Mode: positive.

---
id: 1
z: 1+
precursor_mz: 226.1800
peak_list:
- {mz: 79.0549, intensity: 9, annotation: "C6H7+"}
- {mz: 81.0705, intensity: 34, annotation: "C6H9+"}
- {mz: 83.0861, intensity: 30, annotation: "C6H11+"}
- {mz: 86.0606, intensity: 4}
- {mz: 93.0704, intensity: 16, annotation: "C7H9+"}
- {mz: 95.0860, intensity: 30, annotation: "C7H11+"}
- {mz: 96.0812, intensity: 4, annotation: "C6H10N+"}
- {mz: 97.0653, intensity: 9, annotation: "C6H9O+"}
- {mz: 97.1016, intensity: 20, annotation: "C7H13+"}
- {mz: 100.0761, intensity: 8, annotation: "C5H10NO+"}
- {mz: 105.0339, intensity: 5}
- {mz: 106.0371, intensity: 5}
- {mz: 107.0858, intensity: 25, annotation: "C8H11+"}
- {mz: 109.1015, intensity: 7, annotation: "C8H13+"}
- {mz: 110.0968, intensity: 6, annotation: "C7H12N+"}
- {mz: 111.0807, intensity: 9, annotation: "C7H11O+"}
- {mz: 114.0916, intensity: 7, annotation: "C6H12NO+"}
- {mz: 121.1014, intensity: 22, annotation: "C9H13+"}
- {mz: 123.1169, intensity: 4, annotation: "C9H15+"}
- {mz: 124.1122, intensity: 10, annotation: "C8H14N+"}
- {mz: 125.0962, intensity: 5, annotation: "C8H13O+"}
- {mz: 128.1070, intensity: 4, annotation: "C7H14NO+ loss of C6H10O"}
- {mz: 131.0856, intensity: 7, annotation: "C10H11+ loss of C3H13NO2"}
- {mz: 135.1169, intensity: 6, annotation: "C10H15+ loss of C3H9NO2"}
- {mz: 138.1277, intensity: 7, annotation: "C9H16N+ loss of C4H8O2"}
- {mz: 149.0598, intensity: 7}
- {mz: 150.0631, intensity: 18}
- {mz: 163.1481, intensity: 41, annotation: "C12H19+ loss of CH5NO2"}
- {mz: 173.1324, intensity: 12, annotation: "C13H17+ loss of 2 H2O + NH3"}
- {mz: 180.1746, intensity: 91, annotation: "C12H22N+ loss of CH2O2"}
- {mz: 181.1586, intensity: 14, annotation: "C12H21O+ loss of CH3NO"}
- {mz: 190.1589, intensity: 6, annotation: "C13H20N+ loss of 2 H2O"}
- {mz: 198.1853, intensity: 10}
- {mz: 208.1695, intensity: 17, annotation: "C13H22NO+ loss of H2O"}
- {mz: 226.1800, intensity: 100, annotation: "C13H24NO2+ precursor"}
Interpretation: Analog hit: Brassylic acid | O=C(O)CCCCCCCCCCCC(=O)O | [M+H-H2O]+ | delta -0.9840 | +HN -O. That gives C13H24NO2+. The formula is firmer than the structure. Retention 430 s.

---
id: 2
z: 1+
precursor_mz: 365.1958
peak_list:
- {mz: 81.0706, intensity: 37, annotation: "C6H9+"}
- {mz: 83.0498, intensity: 24, annotation: "C5H7O+"}
- {mz: 93.0704, intensity: 27, annotation: "C7H9+"}
- {mz: 95.0497, intensity: 25, annotation: "C6H7O+"}
- {mz: 95.0858, intensity: 36, annotation: "C7H11+"}
- {mz: 105.0702, intensity: 34, annotation: "C8H9+"}
- {mz: 107.0859, intensity: 41, annotation: "C8H11+"}
- {mz: 109.0650, intensity: 31, annotation: "C7H9O+"}
- {mz: 119.0859, intensity: 42, annotation: "C9H11+"}
- {mz: 121.1015, intensity: 30, annotation: "C9H13+"}
- {mz: 123.0808, intensity: 28, annotation: "C8H11O+"}
- {mz: 131.0856, intensity: 35, annotation: "C10H11+"}
- {mz: 133.1012, intensity: 42, annotation: "C10H13+"}
- {mz: 135.0807, intensity: 25, annotation: "C9H11O+"}
- {mz: 135.1170, intensity: 24, annotation: "C10H15+"}
- {mz: 145.1015, intensity: 26, annotation: "C11H13+"}
- {mz: 149.0960, intensity: 23, annotation: "C10H13O+"}
- {mz: 157.1011, intensity: 33, annotation: "C12H13+"}
- {mz: 159.1170, intensity: 28, annotation: "C12H15+"}
- {mz: 161.0961, intensity: 26, annotation: "C11H13O+"}
- {mz: 171.1168, intensity: 38, annotation: "C13H15+"}
- {mz: 173.1328, intensity: 24, annotation: "C13H17+"}
- {mz: 185.1325, intensity: 30, annotation: "C14H17+"}
- {mz: 187.1121, intensity: 25, annotation: "C13H15O+"}
- {mz: 189.1276, intensity: 25, annotation: "C13H17O+"}
- {mz: 199.1118, intensity: 26, annotation: "C14H15O+"}
- {mz: 217.1225, intensity: 25, annotation: "C14H17O2+"}
- {mz: 255.1740, intensity: 25, annotation: "C18H23O+"}
- {mz: 259.1697, intensity: 24, annotation: "C17H23O2+"}
- {mz: 283.1693, intensity: 46, annotation: "C19H23O2+ loss of CH6O4"}
- {mz: 301.1801, intensity: 52, annotation: "C19H25O3+ loss of CH2O2 + H2O"}
- {mz: 311.1645, intensity: 29, annotation: "C20H23O3+ loss of 3 H2O"}
- {mz: 329.1747, intensity: 48, annotation: "C20H25O4+ loss of 2 H2O"}
- {mz: 347.1485, intensity: 24}
- {mz: 347.1856, intensity: 65, annotation: "C20H27O5+ loss of H2O"}
- {mz: 365.1951, intensity: 100, annotation: "C20H29O6+ precursor"}
Interpretation: Ion formula C20H29O6+; adduct and structure open. Estimated probability 1.00. Retention 434 s.

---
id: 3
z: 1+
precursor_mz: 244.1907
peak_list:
- {mz: 81.0705, intensity: 10, annotation: "C6H9+"}
- {mz: 83.0861, intensity: 9, annotation: "C6H11+"}
- {mz: 95.0860, intensity: 9, annotation: "C7H11+"}
- {mz: 97.1016, intensity: 6, annotation: "C7H13+"}
- {mz: 107.0858, intensity: 8, annotation: "C8H11+"}
- {mz: 121.1013, intensity: 7, annotation: "C9H13+"}
- {mz: 163.1480, intensity: 18, annotation: "C12H19+ loss of CH7NO3"}
- {mz: 173.1325, intensity: 5, annotation: "C13H17+ loss of H9NO3"}
- {mz: 180.1746, intensity: 35, annotation: "C12H22N+ loss of CH2O2 + H2O"}
- {mz: 181.1586, intensity: 7, annotation: "C12H21O+ loss of CH5NO2"}
- {mz: 198.1852, intensity: 6, annotation: "C12H24NO+ loss of CH2O2"}
- {mz: 208.1695, intensity: 12, annotation: "C13H22NO+ loss of 2 H2O"}
- {mz: 226.1800, intensity: 100, annotation: "C13H24NO2+ loss of H2O"}
Interpretation: Likely formula C13H25NO3 ([M+H]+, ion C13H26NO3+). Class: Fatty Acyls. Estimated probability 0.99. Retention 433 s.
Candidates for C13H25NO3 [M+H]+, with the chance of each: 13-amino-13-oxotridecanoic acid, NC(=O)CCCCCCCCCCCC(=O)O (in silico) 0.21; not listed 0.79

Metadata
Source given for the study: environmental samples
Mass spectrometer: Q Exactive
Preparation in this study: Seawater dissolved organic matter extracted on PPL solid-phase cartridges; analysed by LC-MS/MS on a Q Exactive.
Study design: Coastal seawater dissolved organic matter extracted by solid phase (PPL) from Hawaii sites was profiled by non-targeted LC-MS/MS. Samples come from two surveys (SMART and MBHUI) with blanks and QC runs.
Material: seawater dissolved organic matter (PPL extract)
Extract: PPL solid phase extraction
Setting: coastal survey (MBHUI)
Title: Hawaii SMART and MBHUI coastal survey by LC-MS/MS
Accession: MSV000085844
